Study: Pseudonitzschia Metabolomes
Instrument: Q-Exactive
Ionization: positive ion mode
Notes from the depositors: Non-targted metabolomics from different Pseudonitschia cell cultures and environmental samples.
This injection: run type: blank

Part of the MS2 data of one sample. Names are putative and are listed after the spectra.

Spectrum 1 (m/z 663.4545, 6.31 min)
327.0781 / 0.30
383.1409 / 0.54 "C22H24O4P+"
439.2038 / 0.64 "C26H32O4P+"
495.2663 / 1.00 "C30H40O4P+ (C12H24 lost)"
551.3284 / 0.57 "C34H48O4P+ (C8H16 lost)"
607.3925 / 0.31 "C38H56O4P+ (C4H8 lost)"
663.4526 / 0.07 "precursor"
Spectrum 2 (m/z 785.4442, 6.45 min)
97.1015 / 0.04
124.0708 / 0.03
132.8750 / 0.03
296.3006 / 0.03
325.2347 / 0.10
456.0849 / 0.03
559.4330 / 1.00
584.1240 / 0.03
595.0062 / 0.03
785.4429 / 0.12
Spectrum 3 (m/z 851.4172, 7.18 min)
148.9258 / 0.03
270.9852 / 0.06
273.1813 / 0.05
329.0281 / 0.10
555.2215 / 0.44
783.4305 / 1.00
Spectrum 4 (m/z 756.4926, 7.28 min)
81.0701 / 0.09 "C6H9+"
85.1014 / 0.07 "C6H13+"
95.0856 / 0.14 "C7H11+"
97.1014 / 0.04
109.1012 / 0.08 "C8H13+"
211.2055 / 0.14 "C14H27O+"
285.2420 / 1.00 "C17H33O3+"
437.2198 / 0.04
495.4406 / 0.38 "C31H59O4+"
511.2572 / 0.11 "C23H43O10S+"
Spectrum 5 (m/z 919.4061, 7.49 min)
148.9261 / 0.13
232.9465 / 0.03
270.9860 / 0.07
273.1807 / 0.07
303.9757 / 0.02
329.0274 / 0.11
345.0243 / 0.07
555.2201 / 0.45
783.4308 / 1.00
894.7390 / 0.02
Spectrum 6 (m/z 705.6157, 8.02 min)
95.0854 / 0.02
109.1014 / 0.03
115.0867 / 1.00 "C5H11N2O+"
116.0709 / 0.10 "C5H10NO2+"
291.2677 / 0.03
387.3378 / 0.07 "C25H43N2O+"
405.3486 / 0.24 "C25H45N2O2+"
406.3311 / 0.07 "C25H44NO3+"
423.3582 / 0.14 "C25H47N2O3+"
705.6143 / 0.25 "precursor"
Spectrum 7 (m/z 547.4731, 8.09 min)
81.0701 / 0.42 "C6H9+"
83.0856 / 0.26 "C6H11+"
93.0701 / 0.20 "C7H9+"
95.0856 / 0.46 "C7H11+"
97.1013 / 0.23 "C7H13+"
109.1017 / 0.17 "C8H13+"
121.1013 / 0.31 "C9H13+"
123.1172 / 0.16 "C9H15+"
135.1170 / 0.31 "C10H15+"
547.4723 / 1.00 "precursor"
Spectrum 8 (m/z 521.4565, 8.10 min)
81.0701 / 0.51 "C6H9+"
83.0858 / 0.27 "C6H11+"
95.0857 / 0.48 "C7H11+"
97.1015 / 0.18 "C7H13+"
109.1013 / 0.21 "C8H13+"
111.1166 / 0.07 "C8H15+"
121.1012 / 0.16 "C9H13+"
123.1169 / 0.14 "C9H15+"
135.1171 / 0.13 "C10H15+"
521.4572 / 1.00 "precursor"

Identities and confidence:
1 (663.4545): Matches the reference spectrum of Tris(2,4-di-tert-butylphenyl)phosphate. Formula C42H63O4P, ion [M+H]+, structure c1c(C(C)(C)C)ccc(OP(=O)(Oc2ccc(C(C)(C)C)cc2C(C)(C)C)Oc2ccc(C(C)(C)C)cc2C(C)(C)C)c1C(C)(C)C. Isomers are not excluded.
2 (785.4442): No confident match or formula.
3 (851.4172): Unknown.
4 (756.4926): [M+NH4]+ of SQDG 14:0_14:0, C37H70O12S (rule-based lipid annotation). Branching and the place of the chain on the backbone are not determined.
5 (919.4061): Unknown.
6 (705.6157): Ion C43H81N2O5+, likely [M+H]+ of C43H80N2O5; structure open.
Ranked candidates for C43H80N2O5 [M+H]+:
CCCCCCCCC=CCCCCCCCC(=O)OC(CCCCCCCC=CCCCCCCCC)CC(=O)NC(CCCN)C(=O)O (in silico): 19%
CCCCCCCCC=CCCCCCCCC(=O)OC(C=CCCCCCCCC)CCCCCCCCC(=O)NC(CCCN)C(=O)O: 6%
not listed: 75%
7 (547.4731): Composition C35H63O4+; not identified further. Class: Glycerolipids.
8 (521.4565): Ion C33H61O4+, likely [M+H-H2O]+ of C33H62O5; structure open.
